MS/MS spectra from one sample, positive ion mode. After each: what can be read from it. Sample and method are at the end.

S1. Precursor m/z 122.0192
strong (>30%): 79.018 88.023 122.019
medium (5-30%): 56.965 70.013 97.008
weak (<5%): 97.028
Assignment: No annotation. RT 55 s.

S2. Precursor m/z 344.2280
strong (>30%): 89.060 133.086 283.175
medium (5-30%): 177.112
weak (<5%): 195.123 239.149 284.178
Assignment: heptaethylene glycol, OCCOCCOCCOCCOCCOCCOCCO or a close isomer (C14H30O8, [M+NH4]+). Likely class: Organooxygen compounds. Estimated probability 0.95. RT 83 s.
Candidates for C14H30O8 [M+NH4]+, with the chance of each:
heptaethylene glycol, OCCOCCOCCOCCOCCOCCOCCO: 47%
other: 53%
Peaks:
m/z 89.060 C4H9O2+
m/z 133.086 C6H13O3+
m/z 177.112 C8H17O4+
m/z 283.175 C12H27O7+ loss of C2H7NO

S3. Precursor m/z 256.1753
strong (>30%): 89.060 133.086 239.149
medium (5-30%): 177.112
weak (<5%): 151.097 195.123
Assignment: Best structure, with high confidence: pentaethylene glycol, OCCOCCOCCOCCOCCO (C10H22O6, [M+NH4]+). Likely class: Organooxygen compounds. Estimated probability 0.91. RT 52 s.
Candidates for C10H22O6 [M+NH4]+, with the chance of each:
pentaethylene glycol, OCCOCCOCCOCCOCCO: 91%
other: 9%
Peaks:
m/z 89.060 C4H9O2+ (*CCOCCO)
m/z 133.086 C6H13O3+ (*CCOCCOCCO)
m/z 151.097 C6H15O4+ (*OCCOCCOCCO)
m/z 177.112 C8H17O4+ (*CCOCCOCCOCCO)
m/z 239.149 C10H23O6+ loss of NH3

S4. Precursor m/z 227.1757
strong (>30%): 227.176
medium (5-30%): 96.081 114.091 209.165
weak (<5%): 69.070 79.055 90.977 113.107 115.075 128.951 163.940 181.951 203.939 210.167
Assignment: Composition C12H23N2O2+; not identified further. Estimated probability 0.99. RT 50 s.
Peaks:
m/z 69.070 C5H9+
m/z 79.055 C6H7+
m/z 96.081 C6H10N+
m/z 113.107 C6H13N2+
m/z 114.091 C6H12NO+
m/z 115.075 C6H11O2+
m/z 209.165 C12H21N2O+ loss of H2O
m/z 227.176 precursor

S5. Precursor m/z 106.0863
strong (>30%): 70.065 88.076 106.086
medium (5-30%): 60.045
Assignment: C4H11NO2, seen as [M+H]+. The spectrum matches Diethanolamine, OCCNCCO (MSI level 2). RT 15 s.
Peaks:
m/z 60.045 C2H6NO+ loss of C2H6O
m/z 70.065 C4H8N+ loss of 2 H2O
m/z 88.076 C4H10NO+ loss of H2O
m/z 106.086 precursor

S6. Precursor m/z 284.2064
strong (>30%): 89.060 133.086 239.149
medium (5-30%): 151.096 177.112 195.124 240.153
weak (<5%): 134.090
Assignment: Likely formula C12H26O6 ([M+NH4]+, ion C12H30NO6+). Likely class: Organooxygen compounds. Estimated probability 0.92. RT 19 s.
Candidates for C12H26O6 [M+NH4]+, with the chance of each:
3,6,9,12,15-Pentaoxaheptadecan-1-ol, CCOCCOCCOCCOCCOCCO: 34%
other: 66%
Peaks:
m/z 89.060 C4H9O2+
m/z 133.086 C6H13O3+
m/z 151.096 C6H15O4+
m/z 195.124 C8H19O5+ loss of C4H11NO
m/z 239.149 C10H23O6+ loss of C2H7N

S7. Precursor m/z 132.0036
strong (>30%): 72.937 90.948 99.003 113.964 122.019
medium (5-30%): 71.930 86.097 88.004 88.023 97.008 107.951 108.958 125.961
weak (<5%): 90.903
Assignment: No annotation. RT 100 s.

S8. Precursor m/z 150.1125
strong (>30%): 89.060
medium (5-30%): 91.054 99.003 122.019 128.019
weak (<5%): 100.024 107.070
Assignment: Composition C6H16NO3+; not identified further. Estimated probability 0.96. RT 17 s.
Peaks:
m/z 89.060 C4H9O2+ loss of C2H7NO
m/z 107.070 C4H11O3+ loss of C2H5N

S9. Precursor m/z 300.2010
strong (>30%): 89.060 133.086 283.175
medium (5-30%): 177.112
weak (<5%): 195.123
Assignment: Hexaethylene glycol, OCCOCCOCCOCCOCCOCCO or a close isomer (C12H26O7, [M+NH4]+). Estimated probability 0.95. RT 91 s.
Candidates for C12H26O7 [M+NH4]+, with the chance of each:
Hexaethylene glycol, OCCOCCOCCOCCOCCOCCO: 47%
other: 53%
Peaks:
m/z 89.060 C4H9O2+
m/z 133.086 C6H13O3+
m/z 283.175 C12H27O7+ loss of NH3

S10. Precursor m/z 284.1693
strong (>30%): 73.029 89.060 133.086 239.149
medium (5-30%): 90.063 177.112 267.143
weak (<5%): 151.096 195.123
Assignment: Likely formula C11H22O7 ([M+NH4]+, ion C11H26NO7+). Estimated probability 0.94. RT 116 s.
Candidates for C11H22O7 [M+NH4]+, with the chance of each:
O=COCCOCCOCCOCCOCCO (in silico): 21%
other: 79%
Peaks:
m/z 73.029 C3H5O2+
m/z 89.060 C4H9O2+
m/z 133.086 C6H13O3+
m/z 177.112 C8H17O4+
m/z 239.149 C10H23O6+ loss of CH3NO

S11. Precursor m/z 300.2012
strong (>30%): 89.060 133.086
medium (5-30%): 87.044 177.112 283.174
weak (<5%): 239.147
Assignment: Hexaethylene glycol, OCCOCCOCCOCCOCCOCCO or a close isomer (C12H26O7, [M+NH4]+). Estimated probability 0.93. RT 61 s.
Candidates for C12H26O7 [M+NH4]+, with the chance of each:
Hexaethylene glycol, OCCOCCOCCOCCOCCOCCO: 47%
other: 53%
Peaks:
m/z 87.044 C4H7O2+
m/z 89.060 C4H9O2+
m/z 133.086 C6H13O3+
m/z 283.174 C12H27O7+ loss of NH3

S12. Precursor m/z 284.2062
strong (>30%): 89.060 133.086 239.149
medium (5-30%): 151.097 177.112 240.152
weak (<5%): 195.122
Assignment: Likely formula C12H26O6 ([M+NH4]+, ion C12H30NO6+). Estimated probability 0.92. RT 49 s.
Candidates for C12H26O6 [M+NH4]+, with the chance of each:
3,6,9,12,15-Pentaoxaheptadecan-1-ol, CCOCCOCCOCCOCCOCCO: 40%
other: 60%
Peaks:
m/z 89.060 C4H9O2+
m/z 133.086 C6H13O3+
m/z 151.097 C6H15O4+
m/z 195.122 C8H19O5+ loss of C4H11NO
m/z 239.149 C10H23O6+ loss of C2H7N

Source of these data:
Instrument: Q Exactive
Study design: Evaluation dataset for a computational Kendrick mass filter that removes oligomer (polymer) ions from mass spectra. Runs include plasma reference material, plasma spiked with polyethylene glycol or swab extract, and the polymer and swab extract alone.
Preparation in this study: DDA LC-MS/MS on Q Exactive; plasma (NIST SRM 1950) alone or spiked with PEG or swab extract.
Material: polyethylene glycol
Method: DDA, Q Exactive
Run type: standard
Study: KendrickMassFilter EvaluationDataset PUBLIC
